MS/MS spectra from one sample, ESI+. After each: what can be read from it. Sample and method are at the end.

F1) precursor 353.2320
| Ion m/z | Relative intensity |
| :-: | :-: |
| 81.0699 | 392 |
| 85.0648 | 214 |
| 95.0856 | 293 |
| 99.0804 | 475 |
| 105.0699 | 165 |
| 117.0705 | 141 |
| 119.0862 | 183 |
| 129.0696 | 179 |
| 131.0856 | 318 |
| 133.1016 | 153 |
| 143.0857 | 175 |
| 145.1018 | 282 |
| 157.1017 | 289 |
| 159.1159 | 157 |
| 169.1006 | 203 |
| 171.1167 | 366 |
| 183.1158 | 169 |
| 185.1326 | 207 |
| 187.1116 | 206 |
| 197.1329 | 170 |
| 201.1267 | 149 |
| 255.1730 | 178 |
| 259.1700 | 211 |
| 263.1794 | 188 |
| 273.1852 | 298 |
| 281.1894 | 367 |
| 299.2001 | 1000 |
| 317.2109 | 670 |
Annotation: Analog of 11-deoxy Prostaglandin F2-beta (CCCCCC(O)C=CC1CCC(O)C1CC=CCCCC(=O)O); mass difference +13.9793, +O -H2. 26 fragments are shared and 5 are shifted. Likely C20H32O5, observed as [M+H]+. The scaffold is a hypothesis. It comes off at 541 s. Collision energy 32.
Peak formulas, by exact mass: m/z 81.0699 C6H9+; m/z 95.0856 C7H11+; m/z 105.0699 C8H9+; m/z 117.0705 C9H9+; m/z 119.0862 C9H11+; m/z 129.0696 C10H9+; m/z 131.0856 C10H11+; m/z 133.1016 C10H13+; m/z 143.0857 C11H11+; m/z 145.1018 C11H13+; m/z 157.1017 C12H13+; m/z 169.1006 C13H13+; m/z 171.1167 C13H15+; m/z 185.1326 C14H17+; m/z 187.1116 C13H15O+; m/z 281.1894 C20H25O+ (loss of H8O4); m/z 299.2001 C20H27O2+ (loss of 3 H2O); m/z 317.2109 C20H29O3+ (loss of 2 H2O)

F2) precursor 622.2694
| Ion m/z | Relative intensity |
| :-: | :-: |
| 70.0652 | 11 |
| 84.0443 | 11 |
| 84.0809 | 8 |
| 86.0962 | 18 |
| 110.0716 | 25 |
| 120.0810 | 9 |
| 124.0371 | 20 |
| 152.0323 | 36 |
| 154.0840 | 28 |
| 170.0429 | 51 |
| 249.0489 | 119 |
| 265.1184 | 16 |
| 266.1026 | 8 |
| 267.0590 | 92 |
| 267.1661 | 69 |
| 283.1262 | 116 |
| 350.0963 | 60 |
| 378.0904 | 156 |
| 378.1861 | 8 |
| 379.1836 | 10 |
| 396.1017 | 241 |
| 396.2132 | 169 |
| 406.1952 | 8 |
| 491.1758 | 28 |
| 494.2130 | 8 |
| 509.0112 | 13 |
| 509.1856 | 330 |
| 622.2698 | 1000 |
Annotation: C26H41N5NaO11+; most likely C26H41N5O11 as [M+Na]+. No structure assigned. (p = 0.95). It comes off at 535 s. Collision energy 32.
Peak formulas, by exact mass: m/z 86.0962 C5H12N+; m/z 110.0716 C5H8N3+; m/z 124.0371 C4H7NNaO2+; m/z 152.0323 C5H7NNaO3+; m/z 154.0840 C6H13NNaO2+; m/z 249.0489 C9H10N2NaO5+; m/z 265.1184 C13H17N2O4+; m/z 267.0590 C9H12N2NaO6+; m/z 267.1661 C9H23N4O5+; m/z 283.1262 C11H20N2NaO5+; m/z 350.0963 C13H17N3NaO7+; m/z 396.1017 C14H19N3NaO9+; m/z 396.2132 C19H30N3O6+; m/z 491.1758 C20H28N4NaO9+; m/z 509.1856 C20H30N4NaO10+; m/z 622.2698 C26H41N5NaO11+ precursor

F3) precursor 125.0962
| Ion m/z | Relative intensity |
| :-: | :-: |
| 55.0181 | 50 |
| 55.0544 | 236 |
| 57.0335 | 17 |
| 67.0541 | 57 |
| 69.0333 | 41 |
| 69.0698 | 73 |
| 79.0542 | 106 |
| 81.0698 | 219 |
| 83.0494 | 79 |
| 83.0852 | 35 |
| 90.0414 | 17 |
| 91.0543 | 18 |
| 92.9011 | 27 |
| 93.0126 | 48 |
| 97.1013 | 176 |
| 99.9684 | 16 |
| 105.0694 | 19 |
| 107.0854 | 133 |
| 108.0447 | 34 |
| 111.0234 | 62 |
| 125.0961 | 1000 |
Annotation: Composition C8H13O+; not identified further. Possibly formed in the source. (p = 1.00). It comes off at 546 s. Collision energy 32.
Peak formulas, by exact mass: m/z 55.0181 C3H3O+ (loss of C5H10); m/z 55.0544 C4H7+ (loss of C4H6O); m/z 57.0335 C3H5O+ (loss of C5H8); m/z 67.0541 C5H7+ (loss of C3H6O); m/z 69.0333 C4H5O+ (loss of C4H8); m/z 69.0698 C5H9+ (loss of C3H4O); m/z 79.0542 C6H7+ (loss of C2H6O); m/z 81.0698 C6H9+ (loss of C2H4O); m/z 83.0494 C5H7O+ (loss of C3H6); m/z 83.0852 C6H11+ (loss of C2H2O); m/z 91.0543 C7H7+ (loss of CH6O); m/z 97.1013 C7H13+ (loss of CO); m/z 107.0854 C8H11+ (loss of H2O); m/z 125.0961 C8H13O+ precursor

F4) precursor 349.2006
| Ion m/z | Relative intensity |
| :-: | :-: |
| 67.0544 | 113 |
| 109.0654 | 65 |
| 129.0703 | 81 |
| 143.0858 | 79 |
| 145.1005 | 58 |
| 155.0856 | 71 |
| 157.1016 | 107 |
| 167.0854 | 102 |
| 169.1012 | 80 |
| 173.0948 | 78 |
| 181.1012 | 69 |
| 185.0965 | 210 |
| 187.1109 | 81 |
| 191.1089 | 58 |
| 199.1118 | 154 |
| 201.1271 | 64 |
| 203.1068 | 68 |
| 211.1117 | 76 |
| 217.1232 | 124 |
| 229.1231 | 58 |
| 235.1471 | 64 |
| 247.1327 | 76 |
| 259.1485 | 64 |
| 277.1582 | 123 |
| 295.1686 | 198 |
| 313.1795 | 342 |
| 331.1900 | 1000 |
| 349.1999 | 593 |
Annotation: Composition C20H29O5+; not identified further. (p = 1.00). It comes off at 538 s. Collision energy 32.
Peak formulas, by exact mass: m/z 67.0544 C5H7+; m/z 109.0654 C7H9O+; m/z 129.0703 C10H9+; m/z 143.0858 C11H11+; m/z 145.1005 C11H13+; m/z 155.0856 C12H11+; m/z 157.1016 C12H13+; m/z 167.0854 C13H11+; m/z 169.1012 C13H13+; m/z 181.1012 C14H13+; m/z 185.0965 C13H13O+; m/z 187.1109 C13H15O+; m/z 199.1118 C14H15O+; m/z 201.1271 C14H17O+; m/z 203.1068 C13H15O2+; m/z 217.1232 C14H17O2+; m/z 229.1231 C15H17O2+; m/z 247.1327 C15H19O3+; m/z 259.1485 C20H19+ (loss of H10O5); m/z 277.1582 C20H21O+ (loss of H8O4); m/z 295.1686 C20H23O2+ (loss of 3 H2O); m/z 313.1795 C20H25O3+ (loss of 2 H2O); m/z 331.1900 C20H27O4+ (loss of H2O); m/z 349.1999 C20H29O5+ precursor

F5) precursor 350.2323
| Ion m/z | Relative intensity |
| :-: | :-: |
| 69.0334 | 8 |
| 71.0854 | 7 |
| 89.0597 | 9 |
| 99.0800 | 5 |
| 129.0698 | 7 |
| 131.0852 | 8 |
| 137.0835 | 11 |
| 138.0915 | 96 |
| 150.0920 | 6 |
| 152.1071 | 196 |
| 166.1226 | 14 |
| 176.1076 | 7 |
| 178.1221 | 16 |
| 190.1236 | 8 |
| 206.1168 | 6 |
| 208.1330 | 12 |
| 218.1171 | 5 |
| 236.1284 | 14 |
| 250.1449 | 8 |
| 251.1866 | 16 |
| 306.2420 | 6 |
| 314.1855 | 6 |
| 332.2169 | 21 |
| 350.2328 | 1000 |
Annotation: Composition C20H32NO4+; not identified further. (p = 0.99). It comes off at 531 s. Collision energy 32.
Peak formulas, by exact mass: m/z 69.0334 C4H5O+; m/z 138.0915 C8H12NO+; m/z 152.1071 C9H14NO+; m/z 166.1226 C10H16NO+; m/z 178.1221 C11H16NO+; m/z 190.1236 C12H16NO+; m/z 208.1330 C12H18NO2+; m/z 236.1284 C13H18NO3+; m/z 250.1449 C14H20NO3+; m/z 350.2328 C20H32NO4+ precursor

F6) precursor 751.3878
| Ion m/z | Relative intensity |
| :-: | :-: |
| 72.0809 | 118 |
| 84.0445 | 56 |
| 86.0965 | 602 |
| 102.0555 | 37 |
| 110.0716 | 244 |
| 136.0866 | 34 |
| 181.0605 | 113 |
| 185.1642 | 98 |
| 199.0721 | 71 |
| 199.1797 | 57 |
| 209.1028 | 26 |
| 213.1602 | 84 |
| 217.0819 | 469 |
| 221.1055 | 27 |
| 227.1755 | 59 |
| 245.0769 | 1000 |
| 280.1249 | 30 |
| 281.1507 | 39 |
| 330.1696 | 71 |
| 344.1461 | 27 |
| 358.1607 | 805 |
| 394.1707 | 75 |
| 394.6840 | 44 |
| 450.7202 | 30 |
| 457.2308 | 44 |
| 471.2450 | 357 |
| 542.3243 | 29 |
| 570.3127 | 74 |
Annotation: C35H55N6O12+; most likely C35H54N6O12 as [M+H]+. No structure assigned. (p = 0.96). It comes off at 546 s. Collision energy 32.
Peak formulas, by exact mass: m/z 72.0809 C4H10N+; m/z 84.0445 C4H6NO+; m/z 86.0965 C5H12N+; m/z 110.0716 C5H8N3+; m/z 181.0605 C8H9N2O3+; m/z 185.1642 C10H21N2O+; m/z 213.1602 C11H21N2O2+; m/z 217.0819 C8H13N2O5+; m/z 227.1755 C12H23N2O2+; m/z 245.0769 C9H13N2O6+; m/z 330.1696 C19H24NO4+; m/z 358.1607 C15H24N3O7+; m/z 394.1707 C16H28NO10+; m/z 570.3127 C26H44N5O9+

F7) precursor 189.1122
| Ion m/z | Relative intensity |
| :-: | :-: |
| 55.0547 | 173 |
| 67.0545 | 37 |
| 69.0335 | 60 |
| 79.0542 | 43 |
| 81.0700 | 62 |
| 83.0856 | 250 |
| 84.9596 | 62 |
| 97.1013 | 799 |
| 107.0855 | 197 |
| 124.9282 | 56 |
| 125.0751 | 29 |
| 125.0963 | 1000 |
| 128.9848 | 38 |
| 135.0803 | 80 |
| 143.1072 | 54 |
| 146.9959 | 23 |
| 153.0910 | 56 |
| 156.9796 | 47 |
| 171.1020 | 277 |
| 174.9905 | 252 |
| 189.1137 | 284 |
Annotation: C9H16O4, seen as [M+H]+. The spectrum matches Azelaic acid, O=C(O)CCCCCCCC(=O)O (MSI level 2). In shorthand, FA 9:1;O2. Compound class: Lipids and lipid-like molecules / Fatty Acyls. It comes off at 546 s. Collision energy 32.
Peak formulas, by exact mass: m/z 55.0547 C4H7+; m/z 67.0545 C5H7+; m/z 69.0335 C4H5O+; m/z 81.0700 C6H9+; m/z 83.0856 C6H11+; m/z 97.1013 C7H13+ (loss of C2H4O4); m/z 107.0855 C8H11+ (loss of CH6O4); m/z 125.0963 C8H13O+ (loss of CH2O2 + H2O); m/z 135.0803 C9H11O+ (loss of 3 H2O); m/z 143.1072 C8H15O2+ (loss of CH2O2); m/z 153.0910 C9H13O2+ (loss of 2 H2O); m/z 171.1020 C9H15O3+ (loss of H2O); m/z 189.1137 C9H17O4+ precursor

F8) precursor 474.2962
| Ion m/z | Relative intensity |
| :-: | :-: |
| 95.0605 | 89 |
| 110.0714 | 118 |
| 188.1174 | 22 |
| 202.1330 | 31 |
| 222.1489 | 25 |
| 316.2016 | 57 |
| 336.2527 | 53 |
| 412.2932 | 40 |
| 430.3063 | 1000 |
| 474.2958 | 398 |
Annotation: Composition C26H40N3O5+; not identified further. (p = 0.91). It comes off at 540 s. Collision energy 32.
Peak formulas, by exact mass: m/z 95.0605 C5H7N2+; m/z 110.0714 C5H8N3+; m/z 316.2016 C18H26N3O2+; m/z 336.2527 C20H34NO3+; m/z 430.3063 C25H40N3O3+ (loss of CO2); m/z 474.2958 C26H40N3O5+ precursor

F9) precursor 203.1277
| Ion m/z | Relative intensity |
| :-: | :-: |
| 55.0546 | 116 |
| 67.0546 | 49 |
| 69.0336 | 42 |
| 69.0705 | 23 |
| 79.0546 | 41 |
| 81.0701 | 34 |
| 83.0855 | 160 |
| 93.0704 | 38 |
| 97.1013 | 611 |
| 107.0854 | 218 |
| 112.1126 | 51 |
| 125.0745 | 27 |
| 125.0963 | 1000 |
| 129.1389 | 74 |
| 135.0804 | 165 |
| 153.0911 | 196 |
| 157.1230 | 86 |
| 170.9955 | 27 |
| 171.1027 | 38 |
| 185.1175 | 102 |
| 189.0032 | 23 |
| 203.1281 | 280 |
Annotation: Composition C10H19O4+; not identified further. Possibly formed in the source. (p = 1.00). It comes off at 546 s. Collision energy 32.
Peak formulas, by exact mass: m/z 55.0546 C4H7+; m/z 67.0546 C5H7+; m/z 69.0336 C4H5O+; m/z 79.0546 C6H7+; m/z 83.0855 C6H11+; m/z 97.1013 C7H13+; m/z 107.0854 C8H11+ (loss of C2H8O4); m/z 125.0963 C8H13O+ (loss of C2H6O3); m/z 135.0804 C9H11O+ (loss of CH8O3); m/z 153.0911 C9H13O2+ (loss of CH6O2); m/z 157.1230 C9H17O2+ (loss of CH2O2); m/z 185.1175 C10H17O3+ (loss of H2O); m/z 203.1281 C10H19O4+ precursor

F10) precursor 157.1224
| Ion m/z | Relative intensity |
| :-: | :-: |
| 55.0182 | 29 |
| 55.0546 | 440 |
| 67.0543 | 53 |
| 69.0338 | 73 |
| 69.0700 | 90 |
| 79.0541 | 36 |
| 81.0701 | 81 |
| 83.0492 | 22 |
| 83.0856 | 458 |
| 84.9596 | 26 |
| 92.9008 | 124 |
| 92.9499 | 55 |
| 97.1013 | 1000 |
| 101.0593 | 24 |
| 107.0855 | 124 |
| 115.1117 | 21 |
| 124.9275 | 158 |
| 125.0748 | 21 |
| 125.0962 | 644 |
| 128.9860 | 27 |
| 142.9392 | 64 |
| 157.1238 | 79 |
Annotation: Composition C9H17O2+; not identified further. (p = 1.00). It comes off at 546 s. Collision energy 32.
Peak formulas, by exact mass: m/z 55.0546 C4H7+; m/z 67.0543 C5H7+ (loss of C4H10O2); m/z 69.0338 C4H5O+ (loss of C5H12O); m/z 69.0700 C5H9+ (loss of C4H8O2); m/z 81.0701 C6H9+ (loss of C3H8O2); m/z 83.0856 C6H11+ (loss of C3H6O2); m/z 97.1013 C7H13+ (loss of C2H4O2); m/z 107.0855 C8H11+ (loss of CH6O2); m/z 125.0962 C8H13O+ (loss of CH4O); m/z 157.1238 C9H17O2+ precursor

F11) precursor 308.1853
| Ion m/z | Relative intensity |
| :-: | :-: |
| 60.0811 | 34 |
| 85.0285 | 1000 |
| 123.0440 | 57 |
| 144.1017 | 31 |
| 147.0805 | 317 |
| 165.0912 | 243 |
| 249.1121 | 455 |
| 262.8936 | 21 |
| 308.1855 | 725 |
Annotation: Composition C17H26NO4+; not identified further. (p = 1.00). It comes off at 529 s. Collision energy 32.
Peak formulas, by exact mass: m/z 85.0285 C4H5O2+; m/z 123.0440 C7H7O2+; m/z 147.0805 C10H11O+; m/z 165.0912 C10H13O2+; m/z 249.1121 C14H17O4+ (loss of C3H9N); m/z 308.1855 C17H26NO4+ precursor

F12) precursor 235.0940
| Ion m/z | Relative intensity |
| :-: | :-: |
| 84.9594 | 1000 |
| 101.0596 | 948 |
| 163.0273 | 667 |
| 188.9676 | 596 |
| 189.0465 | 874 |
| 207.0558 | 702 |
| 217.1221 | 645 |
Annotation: No confident match or formula. It comes off at 536 s. Collision energy 32.

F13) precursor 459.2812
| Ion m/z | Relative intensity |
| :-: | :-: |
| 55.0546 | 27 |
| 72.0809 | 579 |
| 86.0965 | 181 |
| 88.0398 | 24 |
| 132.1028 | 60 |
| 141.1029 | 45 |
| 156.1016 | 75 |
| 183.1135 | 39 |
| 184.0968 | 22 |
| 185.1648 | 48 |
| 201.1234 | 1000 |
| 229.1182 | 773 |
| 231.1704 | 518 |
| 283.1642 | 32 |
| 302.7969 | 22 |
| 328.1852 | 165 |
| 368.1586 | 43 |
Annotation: C21H39N4O7+; most likely C21H38N4O7 as [M+H]+. No structure assigned. (p = 0.99). It comes off at 530 s. Collision energy 32.
Peak formulas, by exact mass: m/z 72.0809 C4H10N+; m/z 86.0965 C5H12N+; m/z 132.1028 C6H14NO2+; m/z 141.1029 C7H13N2O+; m/z 156.1016 C8H14NO2+; m/z 185.1648 C10H21N2O+; m/z 201.1234 C9H17N2O3+; m/z 229.1182 C10H17N2O4+; m/z 231.1704 C11H23N2O3+

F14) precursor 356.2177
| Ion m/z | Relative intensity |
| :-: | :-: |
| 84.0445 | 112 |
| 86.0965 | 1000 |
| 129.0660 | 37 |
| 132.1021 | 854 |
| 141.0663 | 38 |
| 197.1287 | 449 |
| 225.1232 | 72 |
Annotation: Composition C17H30N3O5+; not identified further. (p = 1.00). It comes off at 550 s. Collision energy 32.
Peak formulas, by exact mass: m/z 84.0445 C4H6NO+; m/z 86.0965 C5H12N+; m/z 132.1021 C6H14NO2+; m/z 197.1287 C10H17N2O2+; m/z 225.1232 C11H17N2O3+

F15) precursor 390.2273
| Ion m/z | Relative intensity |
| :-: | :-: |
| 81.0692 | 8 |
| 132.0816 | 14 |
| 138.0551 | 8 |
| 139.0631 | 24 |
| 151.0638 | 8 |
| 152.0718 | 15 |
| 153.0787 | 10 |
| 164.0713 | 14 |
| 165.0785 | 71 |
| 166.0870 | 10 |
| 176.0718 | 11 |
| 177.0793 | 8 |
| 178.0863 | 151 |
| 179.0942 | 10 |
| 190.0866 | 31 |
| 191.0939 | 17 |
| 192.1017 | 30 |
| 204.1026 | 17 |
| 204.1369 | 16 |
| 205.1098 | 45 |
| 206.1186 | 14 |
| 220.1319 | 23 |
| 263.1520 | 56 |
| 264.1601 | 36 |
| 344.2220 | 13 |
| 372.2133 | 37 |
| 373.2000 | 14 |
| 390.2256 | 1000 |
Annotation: Composition C22H32NO5+; not identified further. (p = 0.95). It comes off at 547 s. Collision energy 32.
Peak formulas, by exact mass: m/z 81.0692 C6H9+; m/z 132.0816 C9H10N+; m/z 138.0551 C7H8NO2+; m/z 139.0631 C7H9NO2+•; m/z 164.0713 C9H10NO2+; m/z 165.0785 C9H11NO2+•; m/z 166.0870 C9H12NO2+; m/z 178.0863 C10H12NO2+; m/z 190.0866 C11H12NO2+; m/z 191.0939 C11H13NO2+•; m/z 192.1017 C11H14NO2+; m/z 204.1026 C12H14NO2+; m/z 205.1098 C12H15NO2+•; m/z 206.1186 C12H16NO2+; m/z 263.1520 C15H21NO3+•; m/z 264.1601 C15H22NO3+; m/z 344.2220 C21H30NO3+ (loss of CH2O2); m/z 373.2000 C22H29O5+ (loss of NH3); m/z 390.2256 C22H32NO5+ precursor

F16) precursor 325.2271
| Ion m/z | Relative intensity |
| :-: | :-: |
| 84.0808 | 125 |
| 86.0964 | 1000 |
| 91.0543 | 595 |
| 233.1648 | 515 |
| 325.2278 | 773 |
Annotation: Level 2: Denatonium | C21H29N2O | [M]+ | CC[N+](CC)(CC(=O)Nc1c(C)cccc1C)Cc1ccccc1. It comes off at 537 s. Collision energy 32.
Peak formulas, by exact mass: m/z 84.0808 C5H10N+; m/z 86.0964 C5H12N+; m/z 91.0543 C7H7+ benzyl/tropylium; m/z 233.1648 C14H21N2O+ (loss of C7H8); m/z 325.2278 C21H29N2O+ precursor

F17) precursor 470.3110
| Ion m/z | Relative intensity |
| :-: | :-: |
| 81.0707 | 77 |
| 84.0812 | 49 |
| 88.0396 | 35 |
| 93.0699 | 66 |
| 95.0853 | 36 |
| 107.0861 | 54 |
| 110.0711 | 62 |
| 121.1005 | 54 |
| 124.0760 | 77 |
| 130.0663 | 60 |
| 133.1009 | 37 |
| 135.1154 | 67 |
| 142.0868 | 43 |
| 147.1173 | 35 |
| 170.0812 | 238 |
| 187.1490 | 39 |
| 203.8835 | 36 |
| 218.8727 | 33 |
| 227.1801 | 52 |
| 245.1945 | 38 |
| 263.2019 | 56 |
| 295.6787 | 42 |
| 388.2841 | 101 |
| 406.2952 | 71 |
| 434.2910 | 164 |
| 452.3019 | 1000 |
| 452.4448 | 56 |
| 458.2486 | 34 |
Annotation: C25H44NO7+; most likely C25H43NO7 as [M+H]+. No structure assigned. (p = 0.81). It comes off at 548 s. Collision energy 32.
Peak formulas, by exact mass: m/z 81.0707 C6H9+; m/z 84.0812 C5H10N+; m/z 93.0699 C7H9+; m/z 107.0861 C8H11+; m/z 121.1005 C9H13+; m/z 124.0760 C7H10NO+; m/z 142.0868 C7H12NO2+; m/z 170.0812 C8H12NO3+; m/z 227.1801 C17H23+; m/z 388.2841 C24H38NO3+ (loss of CH6O4); m/z 406.2952 C24H40NO4+ (loss of CH2O2 + H2O); m/z 434.2910 C25H40NO5+ (loss of 2 H2O); m/z 452.3019 C25H42NO6+ (loss of H2O)

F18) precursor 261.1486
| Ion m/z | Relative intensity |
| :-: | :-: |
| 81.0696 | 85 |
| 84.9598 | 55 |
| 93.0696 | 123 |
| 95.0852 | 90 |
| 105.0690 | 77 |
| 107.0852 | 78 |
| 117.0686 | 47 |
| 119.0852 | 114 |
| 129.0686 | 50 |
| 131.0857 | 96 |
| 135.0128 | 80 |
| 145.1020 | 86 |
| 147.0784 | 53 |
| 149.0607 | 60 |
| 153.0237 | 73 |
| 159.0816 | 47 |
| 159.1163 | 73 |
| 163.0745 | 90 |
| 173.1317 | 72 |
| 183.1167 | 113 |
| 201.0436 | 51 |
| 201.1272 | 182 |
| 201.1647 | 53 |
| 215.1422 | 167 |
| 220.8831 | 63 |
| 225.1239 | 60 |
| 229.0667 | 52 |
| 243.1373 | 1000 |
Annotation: Composition C16H21O3+; not identified further. (p = 0.99). It comes off at 549 s. Collision energy 32.
Peak formulas, by exact mass: m/z 81.0696 C6H9+; m/z 93.0696 C7H9+; m/z 95.0852 C7H11+; m/z 105.0690 C8H9+; m/z 107.0852 C8H11+; m/z 119.0852 C9H11+; m/z 131.0857 C10H11+; m/z 145.1020 C11H13+; m/z 149.0607 C9H9O2+; m/z 159.1163 C12H15+; m/z 173.1317 C13H17+ (loss of C3H4O3); m/z 183.1167 C14H15+ (loss of C2H6O3); m/z 201.1272 C14H17O+ (loss of C2H4O2); m/z 243.1373 C16H19O2+ (loss of H2O)

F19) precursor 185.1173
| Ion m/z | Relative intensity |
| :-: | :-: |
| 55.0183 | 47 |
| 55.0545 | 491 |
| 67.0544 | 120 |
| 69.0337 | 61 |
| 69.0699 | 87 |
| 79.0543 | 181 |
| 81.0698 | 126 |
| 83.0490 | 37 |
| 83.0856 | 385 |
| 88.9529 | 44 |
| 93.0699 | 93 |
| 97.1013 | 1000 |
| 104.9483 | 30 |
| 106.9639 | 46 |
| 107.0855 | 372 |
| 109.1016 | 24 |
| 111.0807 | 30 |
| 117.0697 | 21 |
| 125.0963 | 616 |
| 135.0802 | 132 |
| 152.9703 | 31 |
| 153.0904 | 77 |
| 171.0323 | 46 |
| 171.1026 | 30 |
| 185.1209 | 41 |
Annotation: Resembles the [M+H-H2O]+ spectrum of Azelaic acid (O=C(O)CCCCCCCC(=O)O, m/z 171.1016); the precursor differs by +CH2. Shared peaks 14, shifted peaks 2. That gives C10H17O3+. Suggests one more CH2 (methylated form or homolog). The scaffold is a hypothesis. It comes off at 546 s. Collision energy 32.
Peak formulas, by exact mass: m/z 55.0183 C3H3O+; m/z 55.0545 C4H7+; m/z 67.0544 C5H7+; m/z 69.0337 C4H5O+; m/z 69.0699 C5H9+; m/z 79.0543 C6H7+; m/z 81.0698 C6H9+; m/z 83.0490 C5H7O+; m/z 83.0856 C6H11+; m/z 93.0699 C7H9+ (loss of C3H8O3); m/z 97.1013 C7H13+ (loss of C3H4O3); m/z 107.0855 C8H11+ (loss of C2H6O3); m/z 109.1016 C8H13+ (loss of C2H4O3); m/z 111.0807 C7H11O+ (loss of C3H6O2); m/z 125.0963 C8H13O+ (loss of C2H4O2); m/z 135.0802 C9H11O+ (loss of CH6O2); m/z 171.1026 C9H15O3+ (loss of CH2)

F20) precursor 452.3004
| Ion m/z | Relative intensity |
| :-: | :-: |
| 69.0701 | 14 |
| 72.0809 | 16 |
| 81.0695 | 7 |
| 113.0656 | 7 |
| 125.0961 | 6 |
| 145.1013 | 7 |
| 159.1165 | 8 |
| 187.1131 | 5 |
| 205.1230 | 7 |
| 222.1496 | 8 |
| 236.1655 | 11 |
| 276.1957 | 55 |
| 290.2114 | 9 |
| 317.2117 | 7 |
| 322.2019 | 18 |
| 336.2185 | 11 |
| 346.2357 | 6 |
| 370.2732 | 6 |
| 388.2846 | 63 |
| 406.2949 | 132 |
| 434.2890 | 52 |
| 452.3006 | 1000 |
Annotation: Composition C25H42NO6+; not identified further. (p = 0.99). It comes off at 542 s. Collision energy 32.
Peak formulas, by exact mass: m/z 69.0701 C5H9+; m/z 72.0809 C4H10N+; m/z 81.0695 C6H9+; m/z 125.0961 C8H13O+; m/z 145.1013 C11H13+; m/z 159.1165 C12H15+; m/z 205.1230 C13H17O2+; m/z 222.1496 C13H20NO2+; m/z 236.1655 C14H22NO2+; m/z 276.1957 C17H26NO2+; m/z 290.2114 C18H28NO2+; m/z 317.2117 C20H29O3+; m/z 322.2019 C18H28NO4+; m/z 370.2732 C24H36NO2+ (loss of CH6O4); m/z 388.2846 C24H38NO3+ (loss of CH2O2 + H2O); m/z 406.2949 C24H40NO4+ (loss of CH2O2); m/z 434.2890 C25H40NO5+ (loss of H2O); m/z 452.3006 C25H42NO6+ precursor

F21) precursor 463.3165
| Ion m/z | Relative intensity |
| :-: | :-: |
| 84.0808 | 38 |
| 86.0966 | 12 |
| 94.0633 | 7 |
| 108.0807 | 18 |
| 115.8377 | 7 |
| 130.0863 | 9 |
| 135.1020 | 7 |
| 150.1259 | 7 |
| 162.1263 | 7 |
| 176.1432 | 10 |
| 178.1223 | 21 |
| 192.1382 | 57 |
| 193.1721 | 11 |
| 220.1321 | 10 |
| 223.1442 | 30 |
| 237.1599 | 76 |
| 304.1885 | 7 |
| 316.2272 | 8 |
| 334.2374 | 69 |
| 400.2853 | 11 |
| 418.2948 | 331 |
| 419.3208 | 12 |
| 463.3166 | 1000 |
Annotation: Tentative composition C26H43N2O5+. (p = 0.75). It comes off at 550 s. Collision energy 32.
Peak formulas, by exact mass: m/z 84.0808 C5H10N+; m/z 108.0807 C7H10N+; m/z 178.1223 C11H16NO+; m/z 192.1382 C12H18NO+; m/z 223.1442 C12H19N2O2+; m/z 237.1599 C13H21N2O2+; m/z 334.2374 C20H32NO3+; m/z 418.2948 C25H40NO4+ (loss of CH3NO); m/z 463.3166 C26H43N2O5+ precursor

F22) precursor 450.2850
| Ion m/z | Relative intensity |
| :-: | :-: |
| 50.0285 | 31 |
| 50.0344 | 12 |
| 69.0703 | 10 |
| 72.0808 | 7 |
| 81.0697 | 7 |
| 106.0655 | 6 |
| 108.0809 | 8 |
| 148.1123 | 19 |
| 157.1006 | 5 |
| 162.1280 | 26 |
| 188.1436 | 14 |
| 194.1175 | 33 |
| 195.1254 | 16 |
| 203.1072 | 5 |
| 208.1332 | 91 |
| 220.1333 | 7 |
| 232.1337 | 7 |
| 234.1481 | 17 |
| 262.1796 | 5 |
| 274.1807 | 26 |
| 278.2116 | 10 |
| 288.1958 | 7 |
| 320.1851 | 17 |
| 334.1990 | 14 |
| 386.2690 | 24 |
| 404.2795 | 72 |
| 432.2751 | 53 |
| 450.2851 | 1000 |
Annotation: Composition C25H40NO6+; not identified further. (p = 0.96). It comes off at 547 s. Collision energy 32.
Peak formulas, by exact mass: m/z 69.0703 C5H9+; m/z 72.0808 C4H10N+; m/z 81.0697 C6H9+; m/z 106.0655 C7H8N+; m/z 108.0809 C7H10N+; m/z 148.1123 C10H14N+; m/z 157.1006 C12H13+; m/z 162.1280 C11H16N+; m/z 188.1436 C13H18N+; m/z 194.1175 C11H16NO2+; m/z 195.1254 C11H17NO2+•; m/z 203.1072 C13H15O2+; m/z 208.1332 C12H18NO2+; m/z 220.1333 C13H18NO2+; m/z 232.1337 C14H18NO2+; m/z 234.1481 C14H20NO2+; m/z 262.1796 C16H24NO2+; m/z 274.1807 C17H24NO2+; m/z 278.2116 C17H28NO2+; m/z 288.1958 C18H26NO2+; m/z 320.1851 C18H26NO4+; m/z 386.2690 C24H36NO3+ (loss of CH2O2 + H2O); m/z 404.2795 C24H38NO4+ (loss of CH2O2); m/z 432.2751 C25H38NO5+ (loss of H2O); m/z 450.2851 C25H40NO6+ precursor

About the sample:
Instrument: Thermo Q Exactive HF-X Orbitrap
Study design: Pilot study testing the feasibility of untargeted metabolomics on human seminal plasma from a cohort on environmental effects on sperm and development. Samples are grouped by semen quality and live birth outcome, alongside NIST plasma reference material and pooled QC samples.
Run type: pooled QC
Run details: material: Seminal plasma; chromatography: Reversed phase; Acquity UPLC HSS T3 C18 (100 x 2.1mm, 1.8um)
Data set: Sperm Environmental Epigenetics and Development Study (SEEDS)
